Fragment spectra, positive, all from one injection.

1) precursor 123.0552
53.0393:128[C4H5+ (loss of C2H2N2O)] 78.0327:414[C5H4N+ (loss of CH3NO)] 80.0490:999[C5H6N+ (loss of HNCO)] 123.0562:128[C6H7N2O+ (precursor)]
Call: Neutral formula C6H6N2O ([M+H]+); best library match Nicotinamide, SMILES n1cccc(C(N)=O)c1. (Organoheterocyclic compounds / Pyridines and derivatives). Observed at 57 s.

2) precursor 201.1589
41.0389:106[C3H5+] 43.0193:212 43.0534:159[C3H7+] 55.0548:387[C4H7+] 57.0335:106[C3H5O+] 57.0675:106 58.0654:106[C3H8N+] 67.0523:212 69.0706:496[C5H9+] 71.0477:106[C4H7O+] 71.0892:106 72.0438:106[C3H6NO+] 72.0796:106[C4H10N+] 79.0540:427[C6H7+] 81.0442:159[C4H5N2+] 81.0669:266 83.0476:212[C5H7O+] 91.0509:159[C2H7N2O2+] 93.0652:415[C2H9N2O2+] 95.0837:503 97.0615:266 97.1017:445[C7H13+] 107.0816:159[C3H11N2O2+ (loss of C7H10)] 121.0969:999[C4H13N2O2+ (loss of C6H8)] 123.0579:718 131.0800:159[C5H11N2O2+ (loss of C5H10)] 138.1240:212 139.1100:212[C9H15O+ (loss of CH6N2O)]
Call: Ion C10H21N2O2+, likely [M+H]+ of C10H20N2O2; structure open. Likely class: Fatty Acyls. Observed at 58 s.
Structure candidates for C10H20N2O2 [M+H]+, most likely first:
decanediamide, NC(=O)CCCCCCCCC(N)=O: 48%
something else: 52%

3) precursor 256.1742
45.0332:999[C2H5O+] 89.0587:595[C4H9O2+] 133.0858:54[C6H13O3+]
Call: Ion C10H26NO6+, likely [M+NH4]+ of C10H22O6; structure open. Likely class: Organooxygen compounds. Observed at 64 s.
Structure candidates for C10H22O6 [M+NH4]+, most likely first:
pentaethylene glycol, OCCOCCOCCOCCOCCO: 16%
something else: 84%

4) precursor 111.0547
54.0346:126[C3H4N+ (loss of C2H3NO)] 55.0423:61 56.0477:71 81.0442:518[C4H5N2+ (loss of CH2O)] 82.0530:999 83.0604:245[C4H7N2+ (loss of CO)] 111.0556:55[C5H7N2O+ (precursor)]
Call: Ion formula C5H7N2O+; adduct and structure open. Likely class: Azoles. Observed at 65 s.

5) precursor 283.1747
45.0322:999[C2H5O+] 57.0685:32 69.0659:32 89.0586:935[C4H9O2+ (piece *CCOCCO)] 133.0923:64
Call: Hexaethylene glycol, OCCOCCOCCOCCOCCOCCO; C12H26O7, [M+H]+. No standard was run. Observed at 65 s.
Structure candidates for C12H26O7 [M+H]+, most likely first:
Hexaethylene glycol, OCCOCCOCCOCCOCCOCCO: 93%
something else: 7%

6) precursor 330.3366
57.0706:11[C4H9+] 70.0657:22[C4H8N+] 71.0856:7[C5H11+] 85.1013:7[C6H13+] 88.0747:49[C4H10NO+] 102.0895:13 106.0849:46[C4H12NO2+] 286.3068:7 312.3235:70[C20H42NO+ (loss of H2O)] 330.3348:999[C20H44NO2+ (precursor)]
Call: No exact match. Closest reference: Lauryldiethanolamine, CCCCCCCCCCCCN(CCO)CCO ([M+H]+ 274.2741), shifted by +56.0626 (+C4H8). That gives C20H43NO2 ([M+H]+). Suggests C4H8 more (longer chain). Treat the relationship as a lead only. Observed at 68 s.

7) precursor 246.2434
41.0380:49[C3H5+] 42.0351:23 43.0543:181[C3H7+] 44.0493:48 45.0312:16 57.0706:185[C4H9+] 58.0653:15 62.0627:12 70.0656:331 71.0832:42 85.1013:42[C6H13+] 88.0747:507 102.0909:165 106.0834:291 184.2055:13 202.2115:63 228.2347:243 246.2436:999[C14H32NO2+ (precursor)]
Call: Ion formula C14H32NO2+; adduct and structure open. Observed at 82 s.

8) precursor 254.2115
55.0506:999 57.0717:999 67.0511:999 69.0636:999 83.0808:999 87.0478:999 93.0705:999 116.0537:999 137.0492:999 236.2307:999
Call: Unknown. Observed at 84 s.

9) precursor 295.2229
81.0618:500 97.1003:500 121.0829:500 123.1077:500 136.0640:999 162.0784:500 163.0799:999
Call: No annotation. Observed at 84 s.

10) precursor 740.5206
184.0816:333 264.2643:333 599.4903:999 599.5075:333 599.5419:333[C40H71O3+] 740.5098:666
Call: Lipid: PE 36:4 (C41H74NO8P, [M+H]+). Observed at 87 s.

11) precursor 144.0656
41.0371:122[C3H5+] 44.0121:81[CH2NO+] 56.0487:203[C3H6N+ (loss of C3H4O3)] 70.0621:41 71.0512:41 84.0455:999[C4H6NO+ (loss of C2H4O2)] 95.0096:41
Call: Ion C6H10NO3+, likely [M+H]+ of C6H9NO3; structure open. Observed at 98 s.
Structure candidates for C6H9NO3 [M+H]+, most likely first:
Methyl L-pyroglutamate, COC(=O)C1CCC(O)=N1: 34%
something else: 66%

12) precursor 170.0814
77.0391:60[C6H5+ (loss of C2H7NO3)] 79.0552:39[C6H7+ (loss of C2H5NO3)] 81.0555:28 96.0782:21 106.0646:43[C7H8N+ (loss of CH2O2 + H2O)] 124.0746:58[C7H10NO+ (loss of CH2O2)] 134.0601:999[C8H8NO+ (loss of 2 H2O)] 152.0709:103[C8H10NO2+ (loss of H2O)]
Call: Putatively pyridoxine (C8H11NO3, [M+H]+): Cc1ncc(CO)c(CO)c1O Stereochemistry is not determined. Class: Pyridines and derivatives. Observed at 101 s.

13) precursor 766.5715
86.0972:48[C5H12N+] 164.0036:48 184.0740:999 185.0705:48 577.5273:48[C34H74O4P+] 625.4953:280[C37H70O5P+] 625.5761:96 707.4694:96 707.4993:48[C41H72O7P+ (loss of C3H9N)] 723.4739:48 764.1011:48
Call: Ion formula C44H81NO7P+; adduct and structure open. Likely class: Glycerophospholipids. Observed at 104 s.

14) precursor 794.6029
124.9982:98[C2H6O4P+] 184.0758:999[C12H10NO+] 185.0723:49 185.0914:49 186.0754:49[C8H12NO4+] 537.3425:49 611.5266:49 625.5336:49 653.5133:98 653.5385:148 735.4514:49 735.4857:148 735.5276:98[C43H76O7P+ (loss of C3H9N)]
Call: Ion C46H85NO7P+, likely [M+H]+ of C46H84NO7P; structure open. Likely class: Glycerophospholipids. Observed at 107 s.

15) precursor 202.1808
44.0512:227 57.0684:46[C4H9+] 58.0664:46[C3H8N+] 62.0605:337[C2H8NO+] 67.0568:37 81.0732:99 83.0910:37 84.0841:193 85.0676:121 102.0922:999[C5H12NO+] 123.1200:37
Call: 4-Hydroxy-1-(2-hydroxyethyl)-2,2,6,6-tetramethylpiperidine, C11H23NO2, [M+H]+, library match (level 2). SMILES CC1(C)CC(O)CC(C)(C)N1CCO. Observed at 112 s.

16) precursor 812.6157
86.0945:149 184.0719:999[C5H15NO4P+] 185.0761:149 753.4598:446 754.5093:298 754.5865:298 784.5548:446 810.0035:149
Call: Lipid: PC 38:3 (C46H86NO8P, [M+H]+). Only the total of carbons and double bonds is known. Observed at 112 s.

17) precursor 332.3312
58.0653:427[C3H8N+] 91.0547:999[C7H7+] 240.2689:602[C16H34N+ (loss of C7H8)] 240.2929:171 314.2804:85
Call: [M]+ of C23H42N: Benzyl-dimethyl-tetradecylammonium, CCCCCCCCCCCCCC[N+](C)(C)Cc1ccccc1, or an isomer much like it. Likely class: Benzene and substituted derivatives. Observed at 113 s.
Structure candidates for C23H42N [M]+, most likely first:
Benzyl-dimethyl-tetradecylammonium, CCCCCCCCCCCCCC[N+](C)(C)Cc1ccccc1: 95%
something else: 5%

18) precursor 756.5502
86.0932:23 124.9966:23 184.0738:851 185.0780:46 256.2483:46 494.3202:23 571.4944:23 572.4757:23 573.4949:23 615.5256:23 697.4353:115 697.4761:131[C39H70O8P+ (loss of C3H9N)] 754.2003:23 756.5522:999[C42H79NO8P+ (precursor)]
Call: Ion C42H79NO8P+, likely [M+H]+ of C42H78NO8P; structure open. Likely class: Glycerophospholipids. Observed at 120 s.

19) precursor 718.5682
86.0920:30 86.0973:30 124.9968:30 184.0741:999 577.4636:29 577.5177:160[C37H69O4+]
Call: Ion C40H81NO7P+, likely [M+H]+ of C40H80NO7P; structure open. Likely class: Glycerophospholipids. Observed at 123 s.

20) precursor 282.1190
55.0516:79 57.0664:79 59.0482:79[C3H7O+] 69.0694:158[C5H9+] 83.0847:79[C6H11+] 85.0961:79 87.0438:79[C4H7O2+] 97.1044:158 117.0473:79 150.0743:999
Call: Ion formula C11H16N5O4+; adduct and structure open. Observed at 128 s.

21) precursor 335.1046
43.0184:38 70.0268:58 70.0633:38 87.0255:77[C4H7S+] 88.0708:38 89.0546:38 91.0535:197[C7H7+ benzyl/tropylium] 98.0261:96 114.0400:627 142.0305:38[C6H8NOS+] 142.0439:38 160.0382:999[C9H6NO2+] 176.0679:894 189.0605:77 189.0721:77[C12H13S+] 217.0723:38 243.2452:38
Call: C16H18N2O4S, seen as [M+H]+. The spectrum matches Penicillin G, c1ccccc1CC(O)=NC1C(=O)N2C1SC(C)(C)C2C(=O)O (MSI level 2). (Organic acids and derivatives / Carboxylic acids and derivatives). Observed at 134 s.

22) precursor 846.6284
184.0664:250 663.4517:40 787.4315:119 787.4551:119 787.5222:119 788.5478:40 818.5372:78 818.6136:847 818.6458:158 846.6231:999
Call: No confident match or formula. Observed at 138 s.

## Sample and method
Organism or sample type: Homo sapiens
MS platform: ABI Sciex 6600 TripleTOF
Strain: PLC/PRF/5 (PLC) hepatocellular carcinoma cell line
Genotype: wild type
Material: Cultured cells
Sample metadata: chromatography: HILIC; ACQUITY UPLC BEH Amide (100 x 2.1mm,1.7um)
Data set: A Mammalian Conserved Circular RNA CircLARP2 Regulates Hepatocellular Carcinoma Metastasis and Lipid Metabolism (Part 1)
